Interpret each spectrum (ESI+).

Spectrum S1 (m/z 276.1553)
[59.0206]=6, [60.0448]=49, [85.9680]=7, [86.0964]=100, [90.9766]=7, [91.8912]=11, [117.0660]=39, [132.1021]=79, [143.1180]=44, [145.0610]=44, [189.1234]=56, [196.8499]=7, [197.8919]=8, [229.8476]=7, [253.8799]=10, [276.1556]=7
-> Likely formula C11H21N3O5 ([M+H]+, ion C11H22N3O5+). Likely class: Carboxylic acids and derivatives. Estimated probability 0.99. RT = 0.8 min.
Fragment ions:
m/z 276.1556 C11H22N3O5+ precursor
m/z 189.1234 C8H17N2O3+ (C3H5NO2 lost)
m/z 145.0610 C5H9N2O3+
m/z 143.1180 C7H15N2O+
m/z 132.1021 C6H14NO2+
m/z 117.0660 C4H9N2O2+
m/z 86.0964 C5H12N+
m/z 60.0448 C2H6NO+
Structure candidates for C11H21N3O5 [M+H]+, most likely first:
Ser-Gly-Leu, CC(C)CC(NC(=O)CNC(=O)C(N)CO)C(=O)O: 0.18
Ser-Gly-Ile, CCC(C)C(NC(=O)CNC(=O)C(N)CO)C(=O)O: 0.05
none of these: 0.77

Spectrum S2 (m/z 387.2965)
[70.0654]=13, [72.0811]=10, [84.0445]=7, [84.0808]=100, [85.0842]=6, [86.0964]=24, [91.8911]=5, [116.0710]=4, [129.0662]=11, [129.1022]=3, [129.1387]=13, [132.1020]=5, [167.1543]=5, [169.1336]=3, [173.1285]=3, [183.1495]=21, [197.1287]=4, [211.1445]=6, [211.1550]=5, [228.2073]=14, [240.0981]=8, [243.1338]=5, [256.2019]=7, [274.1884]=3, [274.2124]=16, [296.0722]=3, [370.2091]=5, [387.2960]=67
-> Likely formula C19H38N4O4 ([M+H]+, ion C19H39N4O4+). Estimated probability 0.94. RT = 0.8 min.
Fragment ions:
m/z 387.2960 C19H39N4O4+ precursor
m/z 274.2124 C13H28N3O3+
m/z 256.2019 C13H26N3O2+
m/z 243.1338 C11H19N2O4+
m/z 228.2073 C12H26N3O+
m/z 211.1550 C10H19N4O+
m/z 211.1445 C11H19N2O2+
m/z 197.1287 C10H17N2O2+
m/z 183.1495 C10H19N2O+
m/z 167.1543 C10H19N2+
m/z 132.1020 C6H14NO2+
m/z 129.1387 C7H17N2+
m/z 129.0662 C5H9N2O2+
m/z 86.0964 C5H12N+
m/z 84.0808 C5H10N+
m/z 84.0445 C4H6NO+
m/z 72.0811 C4H10N+
m/z 70.0654 C4H8N+

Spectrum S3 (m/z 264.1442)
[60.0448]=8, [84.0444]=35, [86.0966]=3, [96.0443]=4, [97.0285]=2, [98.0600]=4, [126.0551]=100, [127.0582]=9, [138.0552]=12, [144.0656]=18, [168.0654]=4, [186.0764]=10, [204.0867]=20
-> Likely formula C11H21NO6 ([M+H]+, ion C11H22NO6+). Estimated probability 0.99. RT = 0.8 min.
Fragment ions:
m/z 204.0867 C8H14NO5+ (C3H8O lost)
m/z 186.0764 C8H12NO4+ (C3H10O2 lost)
m/z 144.0656 C6H10NO3+
m/z 138.0552 C7H8NO2+
m/z 126.0551 C6H8NO2+
m/z 98.0600 C5H8NO+
m/z 84.0444 C4H6NO+
m/z 60.0448 C2H6NO+
Structure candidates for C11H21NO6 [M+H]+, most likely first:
CC(=O)NC1C(OC(C)C)OC(CO)C(O)C1O: 0.25
CCCOC1OC(CO)C(O)C(O)C1NC(C)=O: 0.09
none of these: 0.66

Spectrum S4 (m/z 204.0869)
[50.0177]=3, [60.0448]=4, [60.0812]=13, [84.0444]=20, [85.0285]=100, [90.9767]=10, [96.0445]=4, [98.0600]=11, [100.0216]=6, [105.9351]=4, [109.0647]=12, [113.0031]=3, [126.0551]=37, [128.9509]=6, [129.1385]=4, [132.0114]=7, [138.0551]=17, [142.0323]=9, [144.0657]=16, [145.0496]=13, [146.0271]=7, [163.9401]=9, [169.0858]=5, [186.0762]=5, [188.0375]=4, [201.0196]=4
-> The ion is C8H14NO5+. Possibly formed in the source. Estimated probability 1.00. RT = 0.8 min.
Fragment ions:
m/z 186.0762 C8H12NO4+ (H2O lost)
m/z 145.0496 C6H9O4+ (C2H5NO lost)
m/z 144.0657 C6H10NO3+ (C2H4O2 lost)
m/z 138.0551 C7H8NO2+ (CH6O3 lost)
m/z 126.0551 C6H8NO2+ (C2H6O3 lost)
m/z 109.0647 C7H9O+ (CH5NO4 lost)
m/z 98.0600 C5H8NO+
m/z 85.0285 C4H5O2+
m/z 84.0444 C4H6NO+
m/z 60.0812 C3H10N+

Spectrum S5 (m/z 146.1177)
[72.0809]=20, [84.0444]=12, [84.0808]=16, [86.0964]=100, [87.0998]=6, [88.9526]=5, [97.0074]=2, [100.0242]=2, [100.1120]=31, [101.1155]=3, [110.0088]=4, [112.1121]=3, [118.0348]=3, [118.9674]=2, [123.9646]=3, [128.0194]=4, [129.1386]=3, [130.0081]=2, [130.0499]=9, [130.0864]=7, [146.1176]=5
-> The ion is C7H16NO2+. Likely class: Carboxylic acids and derivatives. Estimated probability 1.00. RT = 0.8 min.
Fragment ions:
m/z 146.1176 C7H16NO2+ precursor
m/z 130.0864 C6H12NO2+ (CH4 lost)
m/z 100.1120 C6H14N+ (CH2O2 lost)
m/z 86.0964 C5H12N+ (C2H4O2 lost)
m/z 84.0808 C5H10N+ (C2H6O2 lost)
m/z 84.0444 C4H6NO+ (C3H10O lost)
m/z 72.0809 C4H10N+ (C3H6O2 lost)

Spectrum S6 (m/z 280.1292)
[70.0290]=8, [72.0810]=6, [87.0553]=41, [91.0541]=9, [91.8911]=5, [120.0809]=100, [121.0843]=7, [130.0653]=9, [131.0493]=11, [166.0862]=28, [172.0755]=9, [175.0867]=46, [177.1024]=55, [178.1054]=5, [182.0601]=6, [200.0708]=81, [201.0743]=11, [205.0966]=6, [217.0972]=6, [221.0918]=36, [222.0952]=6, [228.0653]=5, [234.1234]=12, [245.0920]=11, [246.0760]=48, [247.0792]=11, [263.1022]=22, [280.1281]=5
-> C13H17N3O4, seen as [M+H]+. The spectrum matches asparaginyl-phenylalanine, NC(CC(N)=O)C(=O)NC(Cc1ccccc1)C(=O)O (MSI level 2). Belongs to Carboxylic acids and derivatives. RT = 0.9 min.
Fragment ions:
m/z 280.1281 C13H18N3O4+ precursor
m/z 263.1022 C13H15N2O4+ (NH3 lost)
m/z 245.0920 C13H13N2O3+ (H2O + NH3 lost)
m/z 234.1234 C12H16N3O2+ (CH2O2 lost)
m/z 221.0918 C11H13N2O3+ (C2H5NO lost)
m/z 217.0972 C12H13N2O2+ (CH5NO2 lost)
m/z 200.0708 C12H10NO2+ (CH8N2O2 lost)
m/z 182.0601 C12H8NO+ (CH10N2O3 lost)
m/z 177.1024 C10H13N2O+
m/z 175.0867 C10H11N2O+
m/z 172.0755 C11H10NO+
m/z 166.0862 C9H12NO2+
m/z 131.0493 C9H7O+
m/z 130.0653 C9H8N+
m/z 120.0809 C8H10N+ phenylalanine immonium
m/z 91.0541 C7H7+ benzyl/tropylium
m/z 87.0553 C3H7N2O+
m/z 72.0810 C4H10N+
m/z 70.0290 C3H4NO+

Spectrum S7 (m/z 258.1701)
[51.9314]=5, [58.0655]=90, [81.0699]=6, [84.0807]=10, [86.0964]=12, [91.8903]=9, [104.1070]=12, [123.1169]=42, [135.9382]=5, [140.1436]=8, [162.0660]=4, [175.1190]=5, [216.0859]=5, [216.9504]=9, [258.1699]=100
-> Likely formula C13H23NO4 ([M+H]+, ion C13H24NO4+). Estimated probability 0.96. RT = 0.9 min.
Fragment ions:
m/z 258.1699 C13H24NO4+ precursor
m/z 140.1436 C9H18N+
m/z 123.1169 C9H15+
m/z 104.1070 C5H14NO+
m/z 86.0964 C5H12N+
m/z 84.0807 C5H10N+
m/z 81.0699 C6H9+
m/z 58.0655 C3H8N+
Structure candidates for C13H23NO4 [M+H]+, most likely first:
4-oxo-4-(2,2,6,6-tetramethylpiperidin-4-yl)oxybutanoic acid, CC1(C)CC(OC(=O)CCC(=O)O)CC(C)(C)N1: 0.39
COC(=O)CC(=O)OC1CC(C)(C)NC(C)(C)C1: 0.07
none of these: 0.54

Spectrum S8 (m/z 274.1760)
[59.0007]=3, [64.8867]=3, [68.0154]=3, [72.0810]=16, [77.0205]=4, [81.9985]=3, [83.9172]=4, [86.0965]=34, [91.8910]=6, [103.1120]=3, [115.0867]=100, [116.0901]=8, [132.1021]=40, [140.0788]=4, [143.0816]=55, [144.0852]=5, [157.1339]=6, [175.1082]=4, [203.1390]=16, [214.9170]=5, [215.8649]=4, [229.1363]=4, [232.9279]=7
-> Likely formula C12H23N3O4 ([M+H]+, ion C12H24N3O4+). Estimated probability 0.98. RT = 1.0 min.
Fragment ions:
m/z 203.1390 C9H19N2O3+ (C3H5NO lost)
m/z 157.1339 C8H17N2O+
m/z 143.0816 C6H11N2O2+
m/z 132.1021 C6H14NO2+
m/z 115.0867 C5H11N2O+
m/z 86.0965 C5H12N+
m/z 72.0810 C4H10N+
Structure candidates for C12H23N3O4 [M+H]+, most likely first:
Ala-Ala-Leu, CC(C)CC(NC(=O)C(C)NC(=O)C(C)N)C(=O)O: 0.19
Ala-Ala-Ile, CCC(C)C(NC(=O)C(C)NC(=O)C(C)N)C(=O)O: 0.14
none of these: 0.67

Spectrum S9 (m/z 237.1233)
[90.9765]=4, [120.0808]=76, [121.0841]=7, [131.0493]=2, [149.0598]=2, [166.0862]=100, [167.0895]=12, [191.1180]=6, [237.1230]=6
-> Likely formula C12H16N2O3 ([M+H]+, ion C12H17N2O3+). Likely class: Carboxylic acids and derivatives. Estimated probability 0.99. RT = 1.0 min.
Fragment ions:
m/z 237.1230 C12H17N2O3+ precursor
m/z 191.1180 C11H15N2O+ (CH2O2 lost)
m/z 166.0862 C9H12NO2+ (C3H5NO lost)
m/z 120.0808 C8H10N+
Structure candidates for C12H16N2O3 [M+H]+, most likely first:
Ala-phe, CC(N)C(=O)NC(Cc1ccccc1)C(=O)O: 0.30
none of these: 0.70

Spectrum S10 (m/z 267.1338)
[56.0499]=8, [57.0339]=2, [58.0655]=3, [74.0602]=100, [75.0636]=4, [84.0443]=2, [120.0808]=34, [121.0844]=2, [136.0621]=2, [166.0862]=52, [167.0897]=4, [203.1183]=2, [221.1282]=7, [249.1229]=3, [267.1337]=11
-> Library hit: H-Thr-Phe-OH; C13H18N2O4; [M+H]+; CC(O)C(N)C(=O)NC(Cc1ccccc1)C(=O)O. Belongs to Organic acids and derivatives > Carboxylic acids and derivatives. RT = 1.0 min.
Fragment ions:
m/z 267.1337 C13H19N2O4+ precursor
m/z 249.1229 C13H17N2O3+ (H2O lost)
m/z 221.1282 C12H17N2O2+ (CH2O2 lost)
m/z 203.1183 C12H15N2O+ (CH2O2 + H2O lost)
m/z 166.0862 C9H12NO2+
m/z 120.0808 C8H10N+ phenylalanine immonium
m/z 84.0443 C4H6NO+
m/z 74.0602 C3H8NO+
m/z 58.0655 C3H8N+
m/z 57.0339 C3H5O+
m/z 56.0499 C3H6N+

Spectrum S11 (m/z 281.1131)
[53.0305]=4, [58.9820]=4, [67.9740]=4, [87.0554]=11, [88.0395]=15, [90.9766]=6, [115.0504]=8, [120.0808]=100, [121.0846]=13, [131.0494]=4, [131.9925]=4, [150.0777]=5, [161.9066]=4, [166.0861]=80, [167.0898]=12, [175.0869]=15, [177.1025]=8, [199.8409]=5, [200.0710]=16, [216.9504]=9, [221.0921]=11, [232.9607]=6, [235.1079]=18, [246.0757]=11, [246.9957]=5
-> Level 3: C13H16N2O5 | [M+H]+ | Asp-Phe or isomer | NC(CC(=O)O)C(=O)NC(Cc1ccccc1)C(=O)O. Class: Organic acids and derivatives > Carboxylic acids and derivatives. RT = 1.1 min.
Fragment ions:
m/z 246.0757 C13H12NO4+ (H2O + NH3 lost)
m/z 235.1079 C12H15N2O3+ (CH2O2 lost)
m/z 221.0921 C11H13N2O3+ (C2H4O2 lost)
m/z 200.0710 C12H10NO2+ (CH7NO3 lost)
m/z 175.0869 C10H11N2O+
m/z 166.0861 C9H12NO2+
m/z 131.0494 C9H7O+
m/z 120.0808 C8H10N+
m/z 88.0395 C3H6NO2+

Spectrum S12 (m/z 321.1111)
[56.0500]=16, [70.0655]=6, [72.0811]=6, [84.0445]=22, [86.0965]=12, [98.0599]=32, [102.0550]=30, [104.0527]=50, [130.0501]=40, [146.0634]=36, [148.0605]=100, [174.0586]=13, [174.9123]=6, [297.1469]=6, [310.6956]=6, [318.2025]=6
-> Likely formula C12H20N2O6S ([M+H]+, ion C12H21N2O6S+). Likely class: Carboxylic acids and derivatives. Estimated probability 0.98. RT = 1.1 min.
Fragment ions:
m/z 174.0586 C7H12NO2S+
m/z 148.0605 C5H10NO4+
m/z 146.0634 C6H12NOS+
m/z 130.0501 C5H8NO3+
m/z 104.0527 C4H10NS+
m/z 102.0550 C4H8NO2+
m/z 98.0599 C5H8NO+
m/z 86.0965 C5H12N+
m/z 84.0445 C4H6NO+
m/z 72.0811 C4H10N+
m/z 70.0655 C4H8N+
m/z 56.0500 C3H6N+
Structure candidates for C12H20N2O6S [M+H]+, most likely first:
CSCCC(NC(C)=O)C(=O)NC(CCC(=O)O)C(=O)O (in silico): 0.23
none of these: 0.77

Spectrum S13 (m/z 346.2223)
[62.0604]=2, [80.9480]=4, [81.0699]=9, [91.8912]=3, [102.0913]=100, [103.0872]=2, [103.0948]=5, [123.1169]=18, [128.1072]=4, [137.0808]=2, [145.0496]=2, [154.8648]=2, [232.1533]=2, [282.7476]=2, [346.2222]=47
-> Likely formula C17H31NO6 ([M+H]+, ion C17H32NO6+). Estimated probability 0.97. RT = 1.2 min.
Fragment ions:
m/z 346.2222 C17H32NO6+ precursor
m/z 123.1169 C9H15+
m/z 102.0913 C5H12NO+
m/z 81.0699 C6H9+
Structure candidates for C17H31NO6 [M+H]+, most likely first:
CC1(C)CC(OC(=O)CCC(=O)OCCO)CC(C)(C)N1CCO (in silico): 0.16
CC1(C)CC(OCCOC(=O)CCC(=O)O)CC(C)(C)N1CCO (in silico): 0.05
none of these: 0.79

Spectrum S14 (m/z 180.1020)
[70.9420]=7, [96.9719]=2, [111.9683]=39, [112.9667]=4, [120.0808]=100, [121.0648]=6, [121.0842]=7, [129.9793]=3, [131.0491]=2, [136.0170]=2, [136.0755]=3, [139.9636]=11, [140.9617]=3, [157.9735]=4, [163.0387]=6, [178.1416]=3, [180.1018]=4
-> C10H13NO2, seen as [M+H]+; assigned to Methyl l-phenylalaninate, COC(=O)C(N)Cc1ccccc1. Likely class: Carboxylic acids and derivatives. Estimated probability 0.99. RT = 1.4 min.
Fragment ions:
m/z 180.1018 C10H14NO2+ precursor
m/z 121.0648 C8H9O+ (C2H5NO lost)
m/z 120.0808 C8H10N+ phenylalanine immonium
Structure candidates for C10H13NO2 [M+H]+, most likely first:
Methyl l-phenylalaninate, COC(=O)C(N)Cc1ccccc1: 0.99
none of these: 0.01

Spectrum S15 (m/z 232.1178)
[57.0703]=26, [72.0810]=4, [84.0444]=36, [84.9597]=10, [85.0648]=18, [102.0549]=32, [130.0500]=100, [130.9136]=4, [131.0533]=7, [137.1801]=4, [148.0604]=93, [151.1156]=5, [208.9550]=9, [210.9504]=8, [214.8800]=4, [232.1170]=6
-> Likely formula C10H17NO5 ([M+H]+, ion C10H18NO5+). Likely class: Carboxylic acids and derivatives. Estimated probability 0.99. RT = 1.7 min.
Fragment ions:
m/z 232.1170 C10H18NO5+ precursor
m/z 148.0604 C5H10NO4+ (C5H8O lost)
m/z 130.0500 C5H8NO3+
m/z 102.0549 C4H8NO2+
m/z 85.0648 C5H9O+
m/z 84.0444 C4H6NO+
m/z 57.0703 C4H9+
Structure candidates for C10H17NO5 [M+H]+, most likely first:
CC(C)CC(=O)NC(CCC(=O)O)C(=O)O: 0.32
Glu-C5:0, CCCCC(=O)NC(CCC(=O)O)C(=O)O (in silico): 0.03
none of these: 0.65

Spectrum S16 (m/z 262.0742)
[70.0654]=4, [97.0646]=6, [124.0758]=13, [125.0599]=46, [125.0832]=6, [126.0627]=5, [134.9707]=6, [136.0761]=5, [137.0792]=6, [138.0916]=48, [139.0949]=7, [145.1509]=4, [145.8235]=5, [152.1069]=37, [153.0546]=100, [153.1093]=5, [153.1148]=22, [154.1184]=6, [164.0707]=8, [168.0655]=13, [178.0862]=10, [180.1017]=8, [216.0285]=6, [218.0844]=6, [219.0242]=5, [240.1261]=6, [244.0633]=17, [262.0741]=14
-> Likely formula C10H15NO5S ([M+H]+, ion C10H16NO5S+). Estimated probability 0.91. RT = 1.8 min.
Fragment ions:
m/z 262.0741 C10H16NO5S+ precursor
m/z 244.0633 C10H14NO4S+ (H2O lost)
m/z 218.0844 C9H16NO3S+ (CO2 lost)
m/z 180.1017 C10H14NO2+ (H2O3S lost)
m/z 178.0862 C10H12NO2+ (H4O3S lost)
m/z 168.0655 C8H10NO3+ (C2H6O2S lost)
m/z 164.0707 C9H10NO2+ (CH6O3S lost)
m/z 153.0546 C8H9O3+
m/z 152.1069 C9H14NO+
m/z 138.0916 C8H12NO+
m/z 136.0761 C8H10NO+
m/z 125.0599 C7H9O2+
m/z 124.0758 C7H10NO+
m/z 97.0646 C6H9O+
m/z 70.0654 C4H8N+

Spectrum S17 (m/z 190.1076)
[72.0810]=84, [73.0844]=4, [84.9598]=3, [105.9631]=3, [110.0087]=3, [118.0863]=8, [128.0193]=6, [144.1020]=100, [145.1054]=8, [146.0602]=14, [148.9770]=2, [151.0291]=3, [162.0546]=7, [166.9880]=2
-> The ion is C8H16NO4+. Likely class: Carboxylic acids and derivatives. Estimated probability 1.00. RT = 1.8 min.
Fragment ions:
m/z 144.1020 C7H14NO2+ (CH2O2 lost)
m/z 118.0863 C5H12NO2+ (C3H4O2 lost)
m/z 72.0810 C4H10N+

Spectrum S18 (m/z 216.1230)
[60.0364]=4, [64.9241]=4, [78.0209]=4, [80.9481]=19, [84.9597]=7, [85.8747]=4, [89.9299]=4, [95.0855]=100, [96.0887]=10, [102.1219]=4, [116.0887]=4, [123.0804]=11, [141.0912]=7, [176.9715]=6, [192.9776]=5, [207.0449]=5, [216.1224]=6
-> The ion is C10H18NO4+. Estimated probability 0.99. RT = 1.8 min.
Fragment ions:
m/z 216.1224 C10H18NO4+ precursor
m/z 141.0912 C8H13O2+ (C2H5NO2 lost)
m/z 123.0804 C8H11O+ (C2H7NO3 lost)
m/z 95.0855 C7H11+

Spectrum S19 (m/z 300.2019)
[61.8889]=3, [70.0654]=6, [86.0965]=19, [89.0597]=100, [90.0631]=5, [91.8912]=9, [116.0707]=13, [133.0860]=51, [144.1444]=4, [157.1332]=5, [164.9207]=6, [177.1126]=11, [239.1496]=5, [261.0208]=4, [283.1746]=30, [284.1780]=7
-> C12H26O7, seen as [M+NH4]+; assigned to Hexaethylene glycol, OCCOCCOCCOCCOCCOCCO. Likely class: Organooxygen compounds. Estimated probability 0.97. RT = 1.9 min.
Fragment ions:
m/z 283.1746 C12H27O7+ (NH3 lost)
m/z 239.1496 C10H23O6+ (C2H7NO lost)
m/z 133.0860 C6H13O3+
m/z 89.0597 C4H9O2+
Structure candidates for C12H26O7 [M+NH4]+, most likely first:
Hexaethylene glycol, OCCOCCOCCOCCOCCOCCO: 0.97
none of these: 0.03

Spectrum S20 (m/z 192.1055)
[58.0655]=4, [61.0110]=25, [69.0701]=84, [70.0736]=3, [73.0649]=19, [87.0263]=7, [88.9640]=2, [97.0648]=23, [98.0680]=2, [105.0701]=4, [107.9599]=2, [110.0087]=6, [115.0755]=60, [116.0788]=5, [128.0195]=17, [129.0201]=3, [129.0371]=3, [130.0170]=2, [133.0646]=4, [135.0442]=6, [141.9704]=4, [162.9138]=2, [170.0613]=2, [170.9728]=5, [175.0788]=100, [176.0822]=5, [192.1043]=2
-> The ion is C8H18NO2S+. Estimated probability 1.00. RT = 2.0 min.
Fragment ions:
m/z 192.1043 C8H18NO2S+ precursor
m/z 175.0788 C8H15O2S+ (NH3 lost)
m/z 115.0755 C6H11O2+ (C2H7NS lost)
m/z 97.0648 C6H9O+ (C2H9NOS lost)
m/z 87.0263 C4H7S+
m/z 73.0649 C4H9O+
m/z 69.0701 C5H9+
m/z 61.0110 C2H5S+

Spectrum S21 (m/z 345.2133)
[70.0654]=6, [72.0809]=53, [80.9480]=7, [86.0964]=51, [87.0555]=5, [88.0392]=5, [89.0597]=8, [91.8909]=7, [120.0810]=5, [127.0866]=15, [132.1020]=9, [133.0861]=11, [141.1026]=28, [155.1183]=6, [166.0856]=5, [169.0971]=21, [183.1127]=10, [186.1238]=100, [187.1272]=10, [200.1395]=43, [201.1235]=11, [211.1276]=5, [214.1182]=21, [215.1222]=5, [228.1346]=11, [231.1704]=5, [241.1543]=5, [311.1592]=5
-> Likely formula C15H28N4O5 ([M+H]+, ion C15H29N4O5+). Estimated probability 0.96. RT = 2.1 min.
Fragment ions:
m/z 241.1543 C12H21N2O3+
m/z 231.1704 C11H23N2O3+
m/z 228.1346 C10H18N3O3+
m/z 214.1182 C9H16N3O3+
m/z 201.1235 C9H17N2O3+
m/z 200.1395 C9H18N3O2+
m/z 186.1238 C8H16N3O2+
m/z 183.1127 C9H15N2O2+
m/z 169.0971 C8H13N2O2+
m/z 166.0856 C9H12NO2+
m/z 155.1183 C8H15N2O+
m/z 141.1026 C7H13N2O+
m/z 133.0861 C6H13O3+
m/z 132.1020 C6H14NO2+
m/z 127.0866 C6H11N2O+
m/z 120.0810 C8H10N+
m/z 89.0597 C4H9O2+
m/z 88.0392 C3H6NO2+
m/z 87.0555 C3H7N2O+
m/z 86.0964 C5H12N+
m/z 72.0809 C4H10N+
m/z 70.0654 C4H8N+
Structure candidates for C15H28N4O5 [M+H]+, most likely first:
Asn-Val-Ile, CCC(C)C(NC(=O)C(NC(=O)C(N)CC(N)=O)C(C)C)C(=O)O: 0.11
Asn-Val-Leu, CC(C)CC(NC(=O)C(NC(=O)C(N)CC(N)=O)C(C)C)C(=O)O: 0.05
none of these: 0.84

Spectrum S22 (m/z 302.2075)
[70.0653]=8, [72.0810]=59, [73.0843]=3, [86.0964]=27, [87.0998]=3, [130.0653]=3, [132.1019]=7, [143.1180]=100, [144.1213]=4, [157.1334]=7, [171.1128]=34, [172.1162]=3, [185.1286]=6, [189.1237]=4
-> Likely formula C14H27N3O4 ([M+H]+, ion C14H28N3O4+). Estimated probability 0.99. RT = 2.1 min.
Fragment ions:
m/z 185.1286 C9H17N2O2+
m/z 171.1128 C8H15N2O2+
m/z 157.1334 C8H17N2O+
m/z 143.1180 C7H15N2O+
m/z 132.1019 C6H14NO2+
m/z 86.0964 C5H12N+
m/z 72.0810 C4H10N+
m/z 70.0653 C4H8N+
Structure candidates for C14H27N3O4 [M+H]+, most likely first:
Ala-Val-Ile, CCC(C)C(NC(=O)C(NC(=O)C(C)N)C(C)C)C(=O)O: 0.18
Ala-Val-Leu, CC(C)CC(NC(=O)C(NC(=O)C(C)N)C(C)C)C(=O)O: 0.12
none of these: 0.70

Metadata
Sample origin: Mus sp.
MS platform: Q Exactive
Material: small intestine lumen contents
Data set: Mice GI lumen contents
